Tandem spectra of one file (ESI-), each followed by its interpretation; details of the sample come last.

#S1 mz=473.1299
179.0351 | 999 = C9H7O4-
135.0453 | 848 = C8H7O2-
191.0562 | 214 = C7H11O6-
96.9602 | 106
61.9883 | 100
311.0060 | 50 = C12H7O10-
137.0246 | 38
180.0385 | 37
177.0193 | 33
473.1293 | 32 = C20H25O13- (precursor)
93.0347 | 29
134.0375 | 28
59.0138 | 27
375.0701 | 25
Ion C20H25O13-, likely [M-H]- of C20H26O13; structure open. Energy setting: 27.5.

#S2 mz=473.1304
311.0775 | 999 = C14H15O8-
177.0558 | 913 = C10H9O3-
191.0562 | 500 = C7H11O6-
221.0457 | 446 = C11H9O5-
189.0558 | 420 = C11H9O3-
135.0453 | 362 = C8H7O2-
96.9602 | 211
109.0296 | 199 = C6H5O2-
149.0609 | 197 = C9H9O2-
375.0697 | 171
473.1297 | 145 = C20H25O13- (precursor)
179.0357 | 143 = C9H7O4-
137.0245 | 137 = C7H5O3-
207.0666 | 103 = C11H11O4-
Ion C20H25O13-, likely [M-H]- of C20H26O13; structure open. Energy setting: 27.5.

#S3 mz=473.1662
179.0715 | 999 = C10H11O3-
57.0345 | 335 = C3H5O-
121.0297 | 319 = C7H5O2-
177.0557 | 263 = C10H9O3-
162.0324 | 201 = C9H6O3-•
59.0138 | 174 = C2H3O2-
87.0088 | 132 = C3H3O3-
89.0246 | 82 = C3H5O3-
128.0357 | 67
293.0887 | 62 = C11H17O9-
71.0139 | 60 = C3H3O2-
473.1671 | 52 = C21H29O12- (precursor)
125.0244 | 50 = C6H5O3-
101.0247 | 47 = C4H5O3-
Ion formula C21H29O12-; adduct and structure open. Class: Organooxygen compounds. Energy setting: 27.5.

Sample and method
Species named by the depositors: Ilex latifolia
Mass spectrometer: Q Exactive
Title: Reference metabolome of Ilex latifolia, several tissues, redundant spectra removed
